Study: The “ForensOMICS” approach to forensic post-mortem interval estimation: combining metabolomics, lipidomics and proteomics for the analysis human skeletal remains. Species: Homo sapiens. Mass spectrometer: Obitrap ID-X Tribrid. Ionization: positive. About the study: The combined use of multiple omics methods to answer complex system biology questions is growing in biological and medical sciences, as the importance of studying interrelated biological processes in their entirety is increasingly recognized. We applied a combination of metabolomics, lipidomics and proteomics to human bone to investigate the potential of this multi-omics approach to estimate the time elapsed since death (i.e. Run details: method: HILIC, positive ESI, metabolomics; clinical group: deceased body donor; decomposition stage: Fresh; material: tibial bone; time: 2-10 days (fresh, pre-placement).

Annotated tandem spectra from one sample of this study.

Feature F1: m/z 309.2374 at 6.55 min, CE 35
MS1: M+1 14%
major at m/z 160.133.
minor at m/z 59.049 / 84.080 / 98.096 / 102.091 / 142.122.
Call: Likely formula C14H32N2O5 ([M+H]+, ion C14H33N2O5+). Class: Organonitrogen compounds. (p = 0.96).
Candidates for C14H32N2O5 [M+H]+, with the chance of each: CC(O)CN(CC[N+]([O-])(CC(C)O)CC(C)O)CC(C)O (in silico) (12%) | CC(O)CN(CCN(CC(C)O)CC(O)CO)CC(C)O (in silico) (6%) | not listed (82%)
Annotated peaks: 59.049 C3H7O+ | 84.080 C5H10N+ | 102.091 C5H12NO+ | 142.122 C8H16NO+ (C6H17NO4 lost) | 160.133 C8H18NO2+ (C6H15NO3 lost)

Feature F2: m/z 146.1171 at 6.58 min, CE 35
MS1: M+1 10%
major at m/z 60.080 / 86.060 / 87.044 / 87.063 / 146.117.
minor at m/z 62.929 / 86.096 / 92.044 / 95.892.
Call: The ion is C7H16NO2+. (p = 1.00).
Annotated peaks: 60.080 C3H10N+ (C4H6O2 lost) | 86.060 C4H8NO+ (C3H8O lost) | 86.096 C5H12N+ (C2H4O2 lost) | 87.044 C4H7O2+ (C3H9N lost) | 146.117 C7H16NO2+ precursor

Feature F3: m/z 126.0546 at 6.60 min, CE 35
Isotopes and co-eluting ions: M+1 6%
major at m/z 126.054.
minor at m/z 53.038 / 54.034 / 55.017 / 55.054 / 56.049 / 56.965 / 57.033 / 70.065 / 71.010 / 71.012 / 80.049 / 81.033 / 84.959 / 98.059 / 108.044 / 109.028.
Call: Likely formula C6H7NO2 ([M+H]+, ion C6H8NO2+). (p = 0.96).
Candidates for C6H7NO2 [M+H]+, with the chance of each: 2-methyl-4H-1,4-oxazepin-5-one, CC1=CNC(=O)C=CO1 (6%) | Cc1occc(=O)c1N (in silico) (4%) | Cc1c(N)occc1=O (in silico) (3%) | not listed (87%)
Annotated peaks: 53.038 C4H5+ (C2H3NO2 lost) | 54.034 C3H4N+ (C3H4O2 lost) | 55.017 C3H3O+ (C3H5NO lost) | 55.054 C4H7+ (C2HNO2 lost) | 56.049 C3H6N+ (C3H2O2 lost) | 57.033 C3H5O+ (C3H3NO lost) | 70.065 C4H8N+ (C2O2 lost) | 71.012 C3H3O2+ (C3H5N lost) | 80.049 C5H6N+ (CH2O2 lost) | 81.033 C5H5O+ (CH3NO lost) | 98.059 C5H8NO+ (CO lost) | 108.044 C6H6NO+ (H2O lost) | 109.028 C6H5O2+ (NH3 lost) | 126.054 C6H8NO2+ precursor

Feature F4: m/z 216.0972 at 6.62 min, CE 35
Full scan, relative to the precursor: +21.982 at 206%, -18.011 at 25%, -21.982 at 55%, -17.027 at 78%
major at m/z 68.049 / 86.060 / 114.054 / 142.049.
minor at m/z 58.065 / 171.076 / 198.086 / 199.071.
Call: Likely formula C8H13N3O4 ([M+H]+, ion C8H14N3O4+). Class: Carboxylic acids and derivatives. (p = 0.99).
Candidates for C8H13N3O4 [M+H]+, with the chance of each: NC(=O)CNC(=O)C1CC(O)CN1C=O (in silico) (12%) | NC(=O)CNC(=O)CN1CC(O)CC1=O (4%) | not listed (84%)
Annotated peaks: 68.049 C4H6N+ (C4H8N2O4 lost) | 86.060 C4H8NO+ (C4H6N2O3 lost) | 114.054 C5H8NO2+ (C3H6N2O2 lost) | 142.049 C6H8NO3+ (C2H6N2O lost) | 171.076 C7H11N2O3+ (CH3NO lost) | 198.086 C8H12N3O3+ (H2O lost) | 199.071 C8H11N2O4+ (NH3 lost)

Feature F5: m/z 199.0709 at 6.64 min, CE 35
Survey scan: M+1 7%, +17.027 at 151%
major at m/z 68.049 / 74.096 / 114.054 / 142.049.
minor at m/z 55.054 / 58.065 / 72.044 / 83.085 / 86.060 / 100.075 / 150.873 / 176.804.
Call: The ion is C8H11N2O4+. (p = 0.98).
Annotated peaks: 55.054 C4H7+ (C4H4N2O4 lost) | 58.065 C3H8N+ (C5H3NO4 lost) | 68.049 C4H6N+ (C4H5NO4 lost) | 72.044 C3H6NO+ (C5H5NO3 lost) | 86.060 C4H8NO+ (C4H3NO3 lost) | 100.075 C5H10NO+ (C3HNO3 lost) | 114.054 C5H8NO2+ (C3H3NO2 lost) | 142.049 C6H8NO3+ (C2H3NO lost)

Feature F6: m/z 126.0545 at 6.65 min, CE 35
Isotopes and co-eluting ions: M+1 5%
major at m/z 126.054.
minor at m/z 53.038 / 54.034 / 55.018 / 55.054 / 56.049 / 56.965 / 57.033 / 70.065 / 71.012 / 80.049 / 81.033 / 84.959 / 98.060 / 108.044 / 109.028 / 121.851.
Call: The ion is C6H8NO2+. May be an in-source fragment. (p = 1.00).
Annotated peaks: 53.038 C4H5+ (C2H3NO2 lost) | 54.034 C3H4N+ (C3H4O2 lost) | 55.018 C3H3O+ (C3H5NO lost) | 55.054 C4H7+ (C2HNO2 lost) | 56.049 C3H6N+ (C3H2O2 lost) | 57.033 C3H5O+ (C3H3NO lost) | 70.065 C4H8N+ (C2O2 lost) | 71.012 C3H3O2+ (C3H5N lost) | 80.049 C5H6N+ (CH2O2 lost) | 81.033 C5H5O+ (CH3NO lost) | 98.060 C5H8NO+ (CO lost) | 108.044 C6H6NO+ (H2O lost) | 109.028 C6H5O2+ (NH3 lost) | 126.054 C6H8NO2+ precursor

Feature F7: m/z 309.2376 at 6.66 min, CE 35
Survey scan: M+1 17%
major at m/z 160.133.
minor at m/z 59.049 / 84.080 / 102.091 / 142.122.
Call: Likely formula C14H32N2O5 ([M+H]+, ion C14H33N2O5+). Class: Organonitrogen compounds. (p = 0.96).
Candidates for C14H32N2O5 [M+H]+, with the chance of each: CC(O)CN(CC[N+]([O-])(CC(C)O)CC(C)O)CC(C)O (in silico) (12%) | CC(O)CN(CCN(CC(C)O)CC(O)CO)CC(C)O (in silico) (6%) | not listed (82%)
Annotated peaks: 59.049 C3H7O+ | 84.080 C5H10N+ | 102.091 C5H12NO+ | 142.122 C8H16NO+ (C6H17NO4 lost) | 160.133 C8H18NO2+ (C6H15NO3 lost)

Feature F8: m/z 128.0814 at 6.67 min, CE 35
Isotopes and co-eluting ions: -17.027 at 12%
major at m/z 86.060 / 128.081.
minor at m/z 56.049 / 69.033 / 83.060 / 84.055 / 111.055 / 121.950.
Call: The ion is C5H10N3O+. (p = 1.00).
Candidates, with the chance of each: 4-guanidinobutanoic acid, NC(N)=NCCCC(=O)O as [M+H-H2O]+ (7%) | NC1=NCCCC(=O)N1 as [M+H]+ (in silico) (4%) | not listed (89%)
Annotated peaks: 56.049 C3H6N+ (C2H4N2O lost) | 69.033 C4H5O+ (CH5N3 lost) | 83.060 C4H7N2+ (CH3NO lost) | 86.060 C4H8NO+ (CH2N2 lost) | 111.055 C5H7N2O+ (NH3 lost) | 128.081 C5H10N3O+ precursor

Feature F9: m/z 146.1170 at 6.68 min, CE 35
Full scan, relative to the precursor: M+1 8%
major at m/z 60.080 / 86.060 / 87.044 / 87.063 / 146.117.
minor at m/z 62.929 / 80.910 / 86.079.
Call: The ion is C7H16NO2+. (p = 1.00).
Annotated peaks: 60.080 C3H10N+ (C4H6O2 lost) | 86.060 C4H8NO+ (C3H8O lost) | 87.044 C4H7O2+ (C3H9N lost) | 146.117 C7H16NO2+ precursor

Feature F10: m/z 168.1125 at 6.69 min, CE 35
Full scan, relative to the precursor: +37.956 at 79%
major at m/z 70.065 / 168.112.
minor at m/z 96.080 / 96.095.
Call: Likely formula C8H13N3O ([M+H]+, ion C8H14N3O+). (p = 0.90).
Candidates for C8H13N3O [M+H]+, with the chance of each: O=NN1CCN(CC2C=C2)CC1 (in silico) (10%) | not listed (90%)
Annotated peaks: 70.065 C4H8N+ (C4H6N2O lost) | 96.080 C6H10N+ (C2H4N2O lost) | 168.112 C8H14N3O+ precursor

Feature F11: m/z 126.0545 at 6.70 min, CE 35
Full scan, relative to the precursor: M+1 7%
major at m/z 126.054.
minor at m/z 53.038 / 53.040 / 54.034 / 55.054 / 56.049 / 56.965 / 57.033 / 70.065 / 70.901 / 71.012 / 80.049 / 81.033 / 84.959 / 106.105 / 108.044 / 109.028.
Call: The ion is C6H8NO2+. May be an in-source fragment. (p = 1.00).
Annotated peaks: 53.038 C4H5+ (C2H3NO2 lost) | 54.034 C3H4N+ (C3H4O2 lost) | 55.054 C4H7+ (C2HNO2 lost) | 56.049 C3H6N+ (C3H2O2 lost) | 57.033 C3H5O+ (C3H3NO lost) | 70.065 C4H8N+ (C2O2 lost) | 71.012 C3H3O2+ (C3H5N lost) | 80.049 C5H6N+ (CH2O2 lost) | 81.033 C5H5O+ (CH3NO lost) | 108.044 C6H6NO+ (H2O lost) | 109.028 C6H5O2+ (NH3 lost) | 126.054 C6H8NO2+ precursor

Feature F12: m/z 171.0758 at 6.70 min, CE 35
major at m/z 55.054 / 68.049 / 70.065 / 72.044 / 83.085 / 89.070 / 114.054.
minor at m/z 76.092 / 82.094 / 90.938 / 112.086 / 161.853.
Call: The ion is C7H11N2O3+. (p = 0.99).
Annotated peaks: 55.054 C4H7+ (C3H4N2O3 lost) | 68.049 C4H6N+ (C3H5NO3 lost) | 70.065 C4H8N+ (C3H3NO3 lost) | 72.044 C3H6NO+ (C4H5NO2 lost) | 83.085 C6H11+ (CN2O3 lost) | 89.070 C3H9N2O+ (C4H2O2 lost) | 114.054 C5H8NO2+ (C2H3NO lost)
